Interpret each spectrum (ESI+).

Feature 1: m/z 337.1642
#1 Ion at 109.065, int. 28 [C7H9O+]
#2 Ion at 123.081, int. 27
#3 Ion at 135.080, int. 26
#4 Ion at 145.101, int. 29
#5 Ion at 149.096, int. 26
#6 Ion at 157.101, int. 28 [C12H13+ (loss of C6H12O6)]
#7 Ion at 161.096, int. 26
#8 Ion at 173.096, int. 26
#9 Ion at 175.112, int. 26 [C12H15O+ (loss of C6H10O5)]
#10 Ion at 187.112, int. 27 [C13H15O+ (loss of C5H10O5)]
#11 Ion at 213.127, int. 32 [C15H17O+ (loss of C3H8O5)]
#12 Ion at 217.122, int. 30 [C14H17O2+ (loss of C4H8O4)]
#13 Ion at 231.138, int. 43 [C15H19O2+ (loss of C3H6O4)]
#14 Ion at 245.154, int. 27 [C16H21O2+ (loss of C2H4O4)]
#15 Ion at 255.138, int. 30 [C17H19O2+ (loss of CH6O4)]
#16 Ion at 259.133, int. 44 [C16H19O3+ (loss of C2H6O3)]
#17 Ion at 273.149, int. 54 [C17H21O3+ (loss of CH2O2 + H2O)]
#18 Ion at 277.144, int. 31 [C16H21O4+ (loss of C2H4O2)]
#19 Ion at 291.159, int. 34 [C17H23O4+ (loss of CH2O2)]
#20 Ion at 301.144, int. 50 [C18H21O4+ (loss of 2 H2O)]
#21 Ion at 319.155, int. 83 [C18H23O5+ (loss of H2O)]
#22 Ion at 337.165, int. 100 [C18H25O6+ precursor]
Interpretation: The ion is C18H25O6+. (p = 1.00). Eluted at 5.9 min.

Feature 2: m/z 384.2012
#1 Ion at 229.122, int. 16
#2 Ion at 243.138, int. 24 [C16H19O2+ (loss of C3H11NO5)]
#3 Ion at 257.154, int. 22 [C17H21O2+ (loss of C2H9NO5)]
#4 Ion at 261.148, int. 22 [C16H21O3+ (loss of C3H9NO4)]
#5 Ion at 271.133, int. 22 [C17H19O3+ (loss of C2H11NO4)]
#6 Ion at 275.164, int. 17 [C17H23O3+ (loss of C2H7NO4)]
#7 Ion at 285.148, int. 27 [C18H21O3+ (loss of CH9NO4)]
#8 Ion at 289.143, int. 26 [C17H21O4+ (loss of C2H9NO3)]
#9 Ion at 303.122, int. 17 [C17H19O5+ (loss of C2H11NO2)]
#10 Ion at 303.159, int. 52 [C18H23O4+ (loss of CH7NO3)]
#11 Ion at 307.154, int. 23 [C17H23O5+ (loss of C2H7NO2)]
#12 Ion at 313.143, int. 18 [C19H21O4+ (loss of H9NO3)]
#13 Ion at 317.138, int. 16 [C18H21O5+ (loss of CH9NO2)]
#14 Ion at 321.133, int. 32 [C17H21O6+ (loss of C2H9NO)]
#15 Ion at 321.170, int. 46 [C18H25O5+ (loss of CH5NO2)]
#16 Ion at 331.154, int. 60 [C19H23O5+ (loss of 2 H2O + NH3)]
#17 Ion at 331.191, int. 21
#18 Ion at 349.127, int. 35
#19 Ion at 349.164, int. 100 [C19H25O6+ (loss of H2O + NH3)]
#20 Ion at 349.202, int. 17
#21 Ion at 367.138, int. 32
#22 Ion at 367.175, int. 56 [C19H27O7+ (loss of NH3)]
Interpretation: Ion C19H30NO7+, likely [M+NH4]+ of C19H26O7; structure open. (p = 0.98). Eluted at 5.9 min.

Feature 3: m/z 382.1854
#1 Ion at 213.127, int. 14 [C15H17O+ (loss of C4H11NO6)]
#2 Ion at 231.138, int. 16 [C15H19O2+ (loss of C4H9NO5)]
#3 Ion at 241.122, int. 18 [C16H17O2+ (loss of C3H11NO5)]
#4 Ion at 245.153, int. 14 [C16H21O2+ (loss of C3H7NO5)]
#5 Ion at 255.138, int. 20 [C17H19O2+ (loss of C2H9NO5)]
#6 Ion at 257.153, int. 16 [C17H21O2+ (loss of C2H7NO5)]
#7 Ion at 259.133, int. 22 [C16H19O3+ (loss of C3H9NO4)]
#8 Ion at 273.148, int. 22 [C17H21O3+ (loss of C2H7NO4)]
#9 Ion at 283.133, int. 21 [C18H19O3+ (loss of CH9NO4)]
#10 Ion at 287.128, int. 27 [C17H19O4+ (loss of C2H9NO3)]
#11 Ion at 301.143, int. 50 [C18H21O4+ (loss of CH7NO3)]
#12 Ion at 301.179, int. 21
#13 Ion at 305.138, int. 21 [C17H21O5+ (loss of C2H7NO2)]
#14 Ion at 319.154, int. 63 [C18H23O5+ (loss of CH5NO2)]
#15 Ion at 329.138, int. 36 [C19H21O5+ (loss of 2 H2O + NH3)]
#16 Ion at 329.175, int. 33
#17 Ion at 333.133, int. 15 [C18H21O6+ (loss of CH7NO)]
#18 Ion at 347.149, int. 100 [C19H23O6+ (loss of H2O + NH3)]
#19 Ion at 347.186, int. 42
#20 Ion at 365.159, int. 87 [C19H25O7+ (loss of NH3)]
#21 Ion at 365.197, int. 19
#22 Ion at 382.189, int. 25 [C19H28NO7+ precursor]
Interpretation: Ion C19H28NO7+, likely [M+NH4]+ of C19H24O7; structure open. (p = 0.94). Eluted at 5.9 min.

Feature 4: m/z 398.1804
#1 Ion at 229.122, int. 21 [C15H17O2+ (loss of C4H11NO6)]
#2 Ion at 257.117, int. 20 [C16H17O3+ (loss of C3H11NO5)]
#3 Ion at 271.133, int. 23 [C17H19O3+ (loss of C2H9NO5)]
#4 Ion at 275.128, int. 21 [C16H19O4+ (loss of C3H9NO4)]
#5 Ion at 285.149, int. 21 [C18H21O3+ (loss of CH7NO5)]
#6 Ion at 289.144, int. 29 [C17H21O4+ (loss of C2H7NO4)]
#7 Ion at 299.164, int. 34
#8 Ion at 303.123, int. 23 [C17H19O5+ (loss of C2H9NO3)]
#9 Ion at 303.159, int. 22 [C18H23O4+ (loss of CH5NO4)]
#10 Ion at 317.138, int. 45 [C18H21O5+ (loss of CH7NO3)]
#11 Ion at 317.175, int. 48
#12 Ion at 327.159, int. 29
#13 Ion at 335.149, int. 77 [C18H23O6+ (loss of CH5NO2)]
#14 Ion at 335.186, int. 30
#15 Ion at 345.133, int. 34 [C19H21O6+ (loss of 2 H2O + NH3)]
#16 Ion at 345.170, int. 60
#17 Ion at 349.128, int. 21 [C18H21O7+ (loss of CH7NO)]
#18 Ion at 363.143, int. 100 [C19H23O7+ (loss of H2O + NH3)]
#19 Ion at 363.181, int. 79
#20 Ion at 381.154, int. 74 [C19H25O8+ (loss of NH3)]
#21 Ion at 381.193, int. 38
#22 Ion at 398.184, int. 24 [C19H28NO8+ precursor]
Interpretation: Ion C19H28NO8+, likely [M+NH4]+ of C19H24O8; structure open. (p = 0.95). Eluted at 6.0 min.

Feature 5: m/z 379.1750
#1 Ion at 119.086, int. 27 [C9H11+]
#2 Ion at 123.081, int. 25
#3 Ion at 135.080, int. 25
#4 Ion at 145.101, int. 24
#5 Ion at 149.096, int. 22
#6 Ion at 157.101, int. 23 [C12H13+]
#7 Ion at 161.096, int. 23
#8 Ion at 171.117, int. 23 [C13H15+]
#9 Ion at 173.096, int. 23
#10 Ion at 241.123, int. 22 [C16H17O2+ (loss of C4H10O5)]
#11 Ion at 255.138, int. 31 [C17H19O2+ (loss of C3H8O5)]
#12 Ion at 269.154, int. 25 [C18H21O2+ (loss of C2H6O5)]
#13 Ion at 273.149, int. 29 [C17H21O3+ (loss of C3H6O4)]
#14 Ion at 283.133, int. 26 [C18H19O3+ (loss of C2H8O4)]
#15 Ion at 297.148, int. 31 [C19H21O3+ (loss of CH6O4)]
#16 Ion at 301.144, int. 37 [C18H21O4+ (loss of C2H6O3)]
#17 Ion at 315.159, int. 48 [C19H23O4+ (loss of CH2O2 + H2O)]
#18 Ion at 319.155, int. 22 [C18H23O5+ (loss of C2H4O2)]
#19 Ion at 333.170, int. 43 [C19H25O5+ (loss of CH2O2)]
#20 Ion at 343.154, int. 43 [C20H23O5+ (loss of 2 H2O)]
#21 Ion at 361.165, int. 75 [C20H25O6+ (loss of H2O)]
#22 Ion at 379.176, int. 100 [C20H27O7+ precursor]
Interpretation: The ion is C20H27O7+. (p = 1.00). Eluted at 6.0 min.

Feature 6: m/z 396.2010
#1 Ion at 119.086, int. 12 [C9H11+]
#2 Ion at 227.143, int. 12 [C16H19O+ (loss of C4H11NO6)]
#3 Ion at 255.138, int. 18 [C17H19O2+ (loss of C3H11NO5)]
#4 Ion at 259.132, int. 12 [C16H19O3+ (loss of C4H11NO4)]
#5 Ion at 269.153, int. 19 [C18H21O2+ (loss of C2H9NO5)]
#6 Ion at 273.148, int. 19 [C17H21O3+ (loss of C3H9NO4)]
#7 Ion at 283.133, int. 13 [C18H19O3+ (loss of C2H11NO4)]
#8 Ion at 287.128, int. 14 [C17H19O4+ (loss of C3H11NO3)]
#9 Ion at 287.164, int. 21 [C18H23O3+ (loss of C2H7NO4)]
#10 Ion at 297.148, int. 24 [C19H21O3+ (loss of CH9NO4)]
#11 Ion at 301.143, int. 24 [C18H21O4+ (loss of C2H9NO3)]
#12 Ion at 315.123, int. 15 [C18H19O5+ (loss of C2H11NO2)]
#13 Ion at 315.159, int. 51 [C19H23O4+ (loss of CH7NO3)]
#14 Ion at 319.154, int. 22 [C18H23O5+ (loss of C2H7NO2)]
#15 Ion at 325.143, int. 17 [C20H21O4+ (loss of H9NO3)]
#16 Ion at 333.133, int. 24 [C18H21O6+ (loss of C2H9NO)]
#17 Ion at 333.170, int. 52 [C19H25O5+ (loss of CH5NO2)]
#18 Ion at 343.154, int. 50 [C20H23O5+ (loss of 2 H2O + NH3)]
#19 Ion at 361.127, int. 31
#20 Ion at 361.164, int. 100 [C20H25O6+ (loss of H2O + NH3)]
#21 Ion at 379.137, int. 28
#22 Ion at 379.175, int. 80 [C20H27O7+ (loss of NH3)]
Interpretation: Ion C20H30NO7+, likely [M+NH4]+ of C20H26O7; structure open. (p = 0.98). Eluted at 6.0 min.

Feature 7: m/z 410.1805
#1 Ion at 241.122, int. 23 [C16H17O2+ (loss of C4H11NO6)]
#2 Ion at 255.138, int. 19 [C17H19O2+ (loss of C3H9NO6)]
#3 Ion at 269.119, int. 19
#4 Ion at 283.133, int. 26 [C18H19O3+ (loss of C2H9NO5)]
#5 Ion at 287.128, int. 23 [C17H19O4+ (loss of C3H9NO4)]
#6 Ion at 301.143, int. 28 [C18H21O4+ (loss of C2H7NO4)]
#7 Ion at 311.164, int. 27
#8 Ion at 315.122, int. 23 [C18H19O5+ (loss of C2H9NO3)]
#9 Ion at 315.159, int. 25 [C19H23O4+ (loss of CH5NO4)]
#10 Ion at 329.138, int. 49 [C19H21O5+ (loss of CH7NO3)]
#11 Ion at 329.175, int. 51
#12 Ion at 333.133, int. 20 [C18H21O6+ (loss of C2H7NO2)]
#13 Ion at 339.159, int. 19
#14 Ion at 347.149, int. 65 [C19H23O6+ (loss of CH5NO2)]
#15 Ion at 347.186, int. 27
#16 Ion at 357.132, int. 35 [C20H21O6+ (loss of 2 H2O + NH3)]
#17 Ion at 357.170, int. 52
#18 Ion at 375.143, int. 98 [C20H23O7+ (loss of H2O + NH3)]
#19 Ion at 375.181, int. 83
#20 Ion at 393.154, int. 100 [C20H25O8+ (loss of NH3)]
#21 Ion at 393.192, int. 42
#22 Ion at 410.176, int. 30
Interpretation: Ion C20H28NO8+, likely [M+NH4]+ of C20H24O8; structure open. (p = 0.94). Eluted at 6.0 min.

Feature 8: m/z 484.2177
#1 Ion at 107.086, int. 30 [C8H11+]
#2 Ion at 109.065, int. 29 [C7H9O+]
#3 Ion at 119.086, int. 32 [C9H11+]
#4 Ion at 121.102, int. 28
#5 Ion at 123.081, int. 38
#6 Ion at 135.081, int. 34
#7 Ion at 149.096, int. 29
#8 Ion at 151.076, int. 27 [C9H11O2+]
#9 Ion at 161.096, int. 28
#10 Ion at 165.091, int. 30 [C10H13O2+]
#11 Ion at 229.122, int. 27 [C15H17O2+]
#12 Ion at 343.154, int. 30 [C20H23O5+ (loss of C3H11NO5)]
#13 Ion at 371.148, int. 33
#14 Ion at 385.162, int. 45
#15 Ion at 389.159, int. 33 [C21H25O7+ (loss of C2H9NO3)]
#16 Ion at 403.174, int. 69
#17 Ion at 413.202, int. 28
#18 Ion at 421.191, int. 53
#19 Ion at 431.163, int. 61
#20 Ion at 431.211, int. 31
#21 Ion at 449.180, int. 100 [C23H29O9+ (loss of H2O + NH3)]
#22 Ion at 467.198, int. 54
Interpretation: Ion C23H34NO10+, likely [M+NH4]+ of C23H30O10; structure open. (p = 0.96). Eluted at 6.0 min.

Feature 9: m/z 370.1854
#1 Ion at 201.128, int. 16 [C14H17O+ (loss of C4H11NO6)]
#2 Ion at 215.107, int. 15
#3 Ion at 219.137, int. 14 [C14H19O2+ (loss of C4H9NO5)]
#4 Ion at 229.122, int. 21 [C15H17O2+ (loss of C3H11NO5)]
#5 Ion at 243.138, int. 22 [C16H19O2+ (loss of C2H9NO5)]
#6 Ion at 247.133, int. 22 [C15H19O3+ (loss of C3H9NO4)]
#7 Ion at 257.117, int. 18 [C16H17O3+ (loss of C2H11NO4)]
#8 Ion at 261.148, int. 22 [C16H21O3+ (loss of C2H7NO4)]
#9 Ion at 271.133, int. 20 [C17H19O3+ (loss of CH9NO4)]
#10 Ion at 271.169, int. 14
#11 Ion at 275.128, int. 31 [C16H19O4+ (loss of C2H9NO3)]
#12 Ion at 289.143, int. 51 [C17H21O4+ (loss of CH7NO3)]
#13 Ion at 289.179, int. 18
#14 Ion at 293.138, int. 25 [C16H21O5+ (loss of C2H7NO2)]
#15 Ion at 299.164, int. 14
#16 Ion at 307.153, int. 58 [C17H23O5+ (loss of CH5NO2)]
#17 Ion at 317.138, int. 48 [C18H21O5+ (loss of 2 H2O + NH3)]
#18 Ion at 317.175, int. 29
#19 Ion at 321.133, int. 20 [C17H21O6+ (loss of CH7NO)]
#20 Ion at 335.148, int. 100 [C18H23O6+ (loss of H2O + NH3)]
#21 Ion at 335.185, int. 33
#22 Ion at 353.159, int. 73 [C18H25O7+ (loss of NH3)]
Interpretation: Ion C18H28NO7+, likely [M+NH4]+ of C18H24O7; structure open. (p = 0.97). Eluted at 6.0 min.

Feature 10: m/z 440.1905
#1 Ion at 107.086, int. 20 [C8H11+]
#2 Ion at 109.065, int. 20 [C7H9O+]
#3 Ion at 313.143, int. 24 [C19H21O4+ (loss of C2H9NO5)]
#4 Ion at 317.139, int. 25 [C18H21O5+ (loss of C3H9NO4)]
#5 Ion at 331.154, int. 31 [C19H23O5+ (loss of C2H7NO4)]
#6 Ion at 341.175, int. 28
#7 Ion at 345.133, int. 22 [C19H21O6+ (loss of C2H9NO3)]
#8 Ion at 345.170, int. 22 [C20H25O5+ (loss of CH5NO4)]
#9 Ion at 359.148, int. 56 [C20H23O6+ (loss of CH7NO3)]
#10 Ion at 359.186, int. 40
#11 Ion at 363.143, int. 23 [C19H23O7+ (loss of C2H7NO2)]
#12 Ion at 369.170, int. 21
#13 Ion at 377.159, int. 66 [C20H25O7+ (loss of CH5NO2)]
#14 Ion at 377.198, int. 27
#15 Ion at 387.142, int. 37
#16 Ion at 387.180, int. 52
#17 Ion at 391.133, int. 22
#18 Ion at 405.153, int. 100 [C21H25O8+ (loss of H2O + NH3)]
#19 Ion at 405.192, int. 67
#20 Ion at 423.159, int. 74
#21 Ion at 423.208, int. 21
#22 Ion at 440.186, int. 26
Interpretation: Ion C21H30NO9+, likely [M+NH4]+ of C21H26O9; structure open. (p = 0.97). Eluted at 6.0 min.

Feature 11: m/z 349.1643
#1 Ion at 107.086, int. 21 [C8H11+]
#2 Ion at 135.081, int. 21
#3 Ion at 153.010, int. 21
#4 Ion at 171.117, int. 19 [C13H15+ (loss of C6H10O6)]
#5 Ion at 173.096, int. 20
#6 Ion at 187.112, int. 21 [C13H15O+ (loss of C6H10O5)]
#7 Ion at 188.987, int. 33
#8 Ion at 215.107, int. 20 [C14H15O2+ (loss of C5H10O4)]
#9 Ion at 225.128, int. 22 [C16H17O+ (loss of C3H8O5)]
#10 Ion at 229.122, int. 28 [C15H17O2+ (loss of C4H8O4)]
#11 Ion at 243.138, int. 32 [C16H19O2+ (loss of C3H6O4)]
#12 Ion at 257.154, int. 21 [C17H21O2+ (loss of C2H4O4)]
#13 Ion at 271.133, int. 30 [C17H19O3+ (loss of C2H6O3)]
#14 Ion at 285.149, int. 37 [C18H21O3+ (loss of CH2O2 + H2O)]
#15 Ion at 285.185, int. 26
#16 Ion at 289.144, int. 24 [C17H21O4+ (loss of C2H4O2)]
#17 Ion at 303.159, int. 41 [C18H23O4+ (loss of CH2O2)]
#18 Ion at 313.143, int. 29 [C19H21O4+ (loss of 2 H2O)]
#19 Ion at 313.180, int. 23
#20 Ion at 331.154, int. 60 [C19H23O5+ (loss of H2O)]
#21 Ion at 331.191, int. 32
#22 Ion at 349.165, int. 100 [C19H25O6+ precursor]
Interpretation: The ion is C19H25O6+. (p = 1.00). Eluted at 6.0 min.

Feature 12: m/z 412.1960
#1 Ion at 229.122, int. 17 [C15H17O2+ (loss of C5H13NO6)]
#2 Ion at 243.138, int. 16 [C16H19O2+ (loss of C4H11NO6)]
#3 Ion at 271.133, int. 20 [C17H19O3+ (loss of C3H11NO5)]
#4 Ion at 285.149, int. 19 [C18H21O3+ (loss of C2H9NO5)]
#5 Ion at 289.144, int. 26 [C17H21O4+ (loss of C3H9NO4)]
#6 Ion at 299.128, int. 17 [C18H19O4+ (loss of C2H11NO4)]
#7 Ion at 303.159, int. 26 [C18H23O4+ (loss of C2H7NO4)]
#8 Ion at 313.143, int. 25 [C19H21O4+ (loss of CH9NO4)]
#9 Ion at 313.180, int. 15
#10 Ion at 317.138, int. 26 [C18H21O5+ (loss of C2H9NO3)]
#11 Ion at 331.154, int. 52 [C19H23O5+ (loss of CH7NO3)]
#12 Ion at 331.191, int. 14
#13 Ion at 335.149, int. 21 [C18H23O6+ (loss of C2H7NO2)]
#14 Ion at 345.133, int. 14 [C19H21O6+ (loss of CH9NO2)]
#15 Ion at 349.165, int. 58 [C19H25O6+ (loss of CH5NO2)]
#16 Ion at 359.148, int. 40 [C20H23O6+ (loss of 2 H2O + NH3)]
#17 Ion at 359.186, int. 24
#18 Ion at 363.143, int. 32 [C19H23O7+ (loss of CH7NO)]
#19 Ion at 377.159, int. 100 [C20H25O7+ (loss of H2O + NH3)]
#20 Ion at 377.197, int. 25
#21 Ion at 395.170, int. 64 [C20H27O8+ (loss of NH3)]
#22 Ion at 412.200, int. 26 [C20H30NO8+ precursor]
Interpretation: Ion C20H30NO8+, likely [M+NH4]+ of C20H26O8; structure open. (p = 0.97). Eluted at 6.0 min.

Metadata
Source given for the study: environmental samples
Mass spectrometer: Q Exactive
Study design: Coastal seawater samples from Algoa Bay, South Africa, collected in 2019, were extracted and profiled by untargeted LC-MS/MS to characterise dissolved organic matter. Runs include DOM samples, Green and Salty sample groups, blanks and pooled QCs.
Preparation in this study: Seawater solid-phase extraction on PPL cartridges, analysed by untargeted LC-MS/MS on a Q Exactive.
Material: coastal sea water DOM
Extract: PPL solid-phase extraction
Study: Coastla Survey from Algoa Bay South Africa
